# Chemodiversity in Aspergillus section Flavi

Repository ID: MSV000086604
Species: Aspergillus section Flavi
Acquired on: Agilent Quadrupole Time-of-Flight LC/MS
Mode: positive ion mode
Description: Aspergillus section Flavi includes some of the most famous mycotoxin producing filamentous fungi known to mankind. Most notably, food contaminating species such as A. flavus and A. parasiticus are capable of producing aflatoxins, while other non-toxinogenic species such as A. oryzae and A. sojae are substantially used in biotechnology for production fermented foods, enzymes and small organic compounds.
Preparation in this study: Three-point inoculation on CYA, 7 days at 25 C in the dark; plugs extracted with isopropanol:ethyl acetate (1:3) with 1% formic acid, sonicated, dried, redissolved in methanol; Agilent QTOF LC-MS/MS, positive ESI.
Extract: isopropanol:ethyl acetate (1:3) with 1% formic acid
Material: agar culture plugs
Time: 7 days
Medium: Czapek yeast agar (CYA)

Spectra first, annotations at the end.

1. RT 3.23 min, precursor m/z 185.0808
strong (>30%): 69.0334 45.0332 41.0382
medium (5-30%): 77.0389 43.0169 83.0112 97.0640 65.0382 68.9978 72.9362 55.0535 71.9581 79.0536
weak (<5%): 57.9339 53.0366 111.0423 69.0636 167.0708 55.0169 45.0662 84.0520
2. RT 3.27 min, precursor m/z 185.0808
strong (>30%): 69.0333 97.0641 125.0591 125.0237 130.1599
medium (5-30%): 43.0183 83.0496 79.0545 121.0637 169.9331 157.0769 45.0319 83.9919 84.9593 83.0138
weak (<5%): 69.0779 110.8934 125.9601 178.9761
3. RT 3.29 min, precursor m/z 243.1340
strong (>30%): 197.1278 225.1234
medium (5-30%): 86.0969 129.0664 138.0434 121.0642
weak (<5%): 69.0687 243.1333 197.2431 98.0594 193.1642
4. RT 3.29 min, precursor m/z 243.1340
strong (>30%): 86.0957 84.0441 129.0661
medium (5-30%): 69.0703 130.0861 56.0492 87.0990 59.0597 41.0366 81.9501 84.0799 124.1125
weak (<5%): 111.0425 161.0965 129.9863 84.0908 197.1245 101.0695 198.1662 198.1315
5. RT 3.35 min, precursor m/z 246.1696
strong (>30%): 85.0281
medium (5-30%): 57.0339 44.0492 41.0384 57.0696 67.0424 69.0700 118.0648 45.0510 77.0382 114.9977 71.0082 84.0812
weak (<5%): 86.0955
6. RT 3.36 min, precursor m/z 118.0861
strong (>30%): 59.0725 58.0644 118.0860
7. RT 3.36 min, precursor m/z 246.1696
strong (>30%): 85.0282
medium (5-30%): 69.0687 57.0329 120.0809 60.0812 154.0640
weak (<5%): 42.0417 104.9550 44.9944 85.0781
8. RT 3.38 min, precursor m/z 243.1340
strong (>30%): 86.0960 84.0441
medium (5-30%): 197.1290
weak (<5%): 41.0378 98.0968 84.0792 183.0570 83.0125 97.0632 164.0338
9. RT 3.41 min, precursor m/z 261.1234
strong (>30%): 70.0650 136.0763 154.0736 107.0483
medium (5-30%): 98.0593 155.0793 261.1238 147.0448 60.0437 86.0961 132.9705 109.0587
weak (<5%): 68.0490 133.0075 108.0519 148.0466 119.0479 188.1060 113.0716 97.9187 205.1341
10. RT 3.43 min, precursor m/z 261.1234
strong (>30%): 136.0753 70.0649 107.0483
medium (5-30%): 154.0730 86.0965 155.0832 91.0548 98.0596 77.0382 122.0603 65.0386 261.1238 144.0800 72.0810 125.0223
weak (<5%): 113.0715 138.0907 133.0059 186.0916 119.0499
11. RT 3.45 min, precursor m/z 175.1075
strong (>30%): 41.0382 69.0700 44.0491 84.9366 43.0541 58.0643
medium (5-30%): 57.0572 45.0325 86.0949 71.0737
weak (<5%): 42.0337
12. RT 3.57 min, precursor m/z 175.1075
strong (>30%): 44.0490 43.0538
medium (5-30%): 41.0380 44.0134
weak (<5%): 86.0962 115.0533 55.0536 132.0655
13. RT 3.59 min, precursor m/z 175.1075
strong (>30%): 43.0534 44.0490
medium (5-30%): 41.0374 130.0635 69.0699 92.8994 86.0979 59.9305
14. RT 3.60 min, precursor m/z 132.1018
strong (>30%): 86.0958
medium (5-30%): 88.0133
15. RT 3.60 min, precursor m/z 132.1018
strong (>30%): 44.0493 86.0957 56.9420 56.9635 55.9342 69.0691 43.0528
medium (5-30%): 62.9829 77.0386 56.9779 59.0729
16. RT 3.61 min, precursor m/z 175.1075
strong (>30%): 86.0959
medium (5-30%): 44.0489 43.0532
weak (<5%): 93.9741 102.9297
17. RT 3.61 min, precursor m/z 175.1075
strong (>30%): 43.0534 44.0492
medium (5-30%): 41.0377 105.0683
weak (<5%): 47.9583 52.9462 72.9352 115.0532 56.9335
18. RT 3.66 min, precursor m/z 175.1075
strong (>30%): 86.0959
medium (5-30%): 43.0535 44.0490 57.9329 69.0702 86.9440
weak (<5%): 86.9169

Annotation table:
1 (185.0808): C9H13O4+; most likely C9H12O4 as [M+H]+. No structure assigned.
Peak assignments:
41.0382: C3H5+
43.0169: C2H3O+
45.0332: C2H5O+
55.0535: C4H7+
65.0382: C5H5+
68.9978: C3HO2+
69.0334: C4H5O+
77.0389: C6H5+
79.0536: C6H7+
97.0640: C6H9O+ loss of C3H4O3
Chance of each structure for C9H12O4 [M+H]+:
0.18 4-hydroxy-6-[(2S)-2-hydroxypropyl]-3-methylpyran-2-one, Cc1c(O)cc(CC(C)O)oc1=O
0.03 Pestalotiopyrone B, COc1cc(C(C)O)oc(=O)c1C
0.79 none of these
2 (185.0808): C9H13O4+; most likely C9H12O4 as [M+H]+. No structure assigned. Class: Pyrans.
Peak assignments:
43.0183: C2H3O+
69.0333: C4H5O+
79.0545: C6H7+
83.0496: C5H7O+
97.0641: C6H9O+ loss of C3H4O3
121.0637: C8H9O+ loss of CH2O2 + H2O
125.0237: C6H5O3+ loss of C3H8O
125.0591: C7H9O2+ loss of C2H4O2
Chance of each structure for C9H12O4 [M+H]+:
0.40 4-hydroxy-6-[(2S)-2-hydroxypropyl]-3-methylpyran-2-one, Cc1c(O)cc(CC(C)O)oc1=O
0.60 none of these
3 (243.1340): C11H19N2O4+; most likely C11H18N2O4 as [M+H]+. No structure assigned. Class: Carboxylic acids and derivatives.
Peak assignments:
86.0969: C5H12N+
121.0642: C8H9O+
129.0664: C5H9N2O2+
197.1278: C10H17N2O2+ loss of CH2O2
225.1234: C11H17N2O3+ loss of H2O
243.1333: precursor
Chance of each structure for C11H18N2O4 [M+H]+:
0.07 3-(5-butan-2-yl-3,6-dioxopiperazin-2-yl)propanoic acid, CCC(C)C1NC(=O)C(CCC(=O)O)NC1=O
0.06 PyroglutamylIsoleucine, CCC(C)C(NC(=O)C1CCC(=O)N1)C(=O)O
0.05 Pyroglutamylleucine, CC(C)CC(NC(=O)C1CCC(=O)N1)C(=O)O
0.82 none of these
4 (243.1340): The ion is C11H19N2O4+. Class: Carboxylic acids and derivatives. Confidence 1.00.
Peak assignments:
56.0492: C3H6N+
59.0597: C2H7N2+
69.0703: C5H9+
84.0441: C4H6NO+
84.0799: C5H10N+
86.0957: C5H12N+
124.1125: C8H14N+
129.0661: C5H9N2O2+
130.0861: C6H12NO2+
5 (246.1696): The ion is C12H24NO4+. Class: Fatty Acyls.
Peak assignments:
41.0384: C3H5+
44.0492: C2H6N+
57.0339: C3H5O+
57.0696: C4H9+
69.0700: C5H9+
77.0382: C6H5+
84.0812: C5H10N+
85.0281: C4H5O2+
86.0955: C5H12N+
118.0648: C8H8N+
6 (118.0861): The ion is C5H12NO2+. Class: Carboxylic acids and derivatives.
Peak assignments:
58.0644: C3H8N+ loss of C2H4O2
118.0860: precursor
7 (246.1696): The ion is C12H24NO4+.
Peak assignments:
57.0329: C3H5O+
60.0812: C3H10N+
85.0282: C4H5O2+
120.0809: C8H10N+
8 (243.1340): The ion is C11H19N2O4+. Class: Carboxylic acids and derivatives. Confidence 1.00.
Peak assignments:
41.0378: C3H5+
84.0441: C4H6NO+
86.0960: C5H12N+
197.1290: C10H17N2O2+ loss of CH2O2
9 (261.1234): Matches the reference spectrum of cyclo(tyrosyl-prolyl). Formula C14H16N2O3, ion [M+H]+, structure O=C1C(Cc2ccc(O)cc2)N=C(O)C2CCCN12. Belongs to Organic acids and derivatives > Carboxylic acids and derivatives.
Peak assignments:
70.0650: C4H8N+ pyrrolinium (proline/pyrrolidine immonium)
98.0593: C5H8NO+
107.0483: C7H7O+ hydroxybenzyl
113.0716: C5H9N2O+
119.0479: C8H7O+
136.0763: C8H10NO+ tyrosine immonium
154.0736: C7H10N2O2+•
188.1060: C12H14NO+ loss of C2H3NO2
261.1238: precursor
10 (261.1234): C14H16N2O3, [M+H]+: cyclo(tyrosyl-prolyl) or an isomer (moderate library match). O=C1C(Cc2ccc(O)cc2)N=C(O)C2CCCN12. (Organic acids and derivatives / Carboxylic acids and derivatives).
Peak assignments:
70.0649: C4H8N+
98.0596: C5H8NO+
107.0483: C7H7O+
113.0715: C5H9N2O+
119.0499: C8H7O+
136.0753: C8H10NO+
154.0730: C7H10N2O2+•
261.1238: precursor
11 (175.1075): C7H15N2O3+; most likely C7H14N2O3 as [M+H]+. No structure assigned. Class: Carboxylic acids and derivatives. Confidence 0.94.
Peak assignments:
41.0382: C3H5+
42.0337: C2H4N+
43.0541: C3H7+
44.0491: C2H6N+
45.0325: C2H5O+
58.0643: C3H8N+
69.0700: C5H9+
Chance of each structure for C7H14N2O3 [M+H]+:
0.43 2-(carbamoylamino)-3-methylpentanoic acid, CCC(C)C(NC(N)=O)C(=O)O
0.05 carbamoyl (2S,3S)-2-amino-3-methylpentanoate, CCC(C)C(N)C(=O)OC(N)=O
0.52 none of these
12 (175.1075): C7H15N2O3+; most likely C7H14N2O3 as [M+H]+. No structure assigned. Class: Carboxylic acids and derivatives.
Peak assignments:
41.0380: C3H5+
43.0538: C3H7+
44.0134: CH2NO+
44.0490: C2H6N+
86.0962: C5H12N+ loss of C2H3NO3
Chance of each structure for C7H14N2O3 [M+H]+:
0.12 CC(C)CC(NC(N)=O)C(=O)O
0.06 carbamoyl (2S)-2-amino-4-methylpentanoate, CC(C)CC(N)C(=O)OC(N)=O
0.82 none of these
13 (175.1075): C7H15N2O3+; most likely C7H14N2O3 as [M+H]+. No structure assigned. Class: Carboxylic acids and derivatives. Confidence 0.97.
Peak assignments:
43.0534: C3H7+
44.0490: C2H6N+
69.0699: C5H9+
Chance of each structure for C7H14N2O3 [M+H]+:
0.12 CC(C)CC(NC(N)=O)C(=O)O
0.06 carbamoyl (2S)-2-amino-4-methylpentanoate, CC(C)CC(N)C(=O)OC(N)=O
0.82 none of these
14 (132.1018): C6H14NO2+; most likely C6H13NO2 as [M+H]+. No structure assigned. Class: Carboxylic acids and derivatives. Confidence 0.98.
Peak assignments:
86.0958: C5H12N+ loss of CH2O2
Chance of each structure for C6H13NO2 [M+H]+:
0.30 Isoleucine, CCC(C)C(N)C(=O)O
0.07 Leucine, CC(C)CC(N)C(=O)O
0.63 none of these
15 (132.1018): C6H14NO2+; most likely C6H13NO2 as [M+H]+. No structure assigned. Confidence 0.94.
Peak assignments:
44.0493: C2H6N+ loss of C4H8O2
69.0691: C5H9+ loss of CH5NO2
86.0957: C5H12N+ loss of CH2O2
Chance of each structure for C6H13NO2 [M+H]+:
0.29 Leucine, CC(C)CC(N)C(=O)O
0.03 Isoleucine, CCC(C)C(N)C(=O)O
0.68 none of these
16 (175.1075): C7H15N2O3+; most likely C7H14N2O3 as [M+H]+. No structure assigned. Class: Carboxylic acids and derivatives. Confidence 1.00.
Peak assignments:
43.0532: C3H7+
44.0489: C2H6N+
86.0959: C5H12N+ loss of C2H3NO3
Chance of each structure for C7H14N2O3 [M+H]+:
0.26 CC(C)CC(NC(N)=O)C(=O)O
0.05 CC(C)CC(N)C(=O)NC(=O)O (in silico)
0.69 none of these
17 (175.1075): C7H15N2O3+; most likely C7H14N2O3 as [M+H]+. No structure assigned. Class: Carboxylic acids and derivatives.
Peak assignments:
41.0377: C3H5+
43.0534: C3H7+
44.0492: C2H6N+
Chance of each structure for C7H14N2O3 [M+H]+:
0.12 CC(C)CC(NC(N)=O)C(=O)O
0.06 carbamoyl (2S)-2-amino-4-methylpentanoate, CC(C)CC(N)C(=O)OC(N)=O
0.82 none of these
18 (175.1075): C7H15N2O3+; most likely C7H14N2O3 as [M+H]+. No structure assigned. Class: Carboxylic acids and derivatives. Confidence 0.97.
Peak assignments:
43.0535: C3H7+
44.0490: C2H6N+
69.0702: C5H9+
86.0959: C5H12N+ loss of C2H3NO3
Chance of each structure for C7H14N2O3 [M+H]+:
0.26 CC(C)CC(NC(N)=O)C(=O)O
0.05 CC(C)CC(N)C(=O)NC(=O)O (in silico)
0.69 none of these
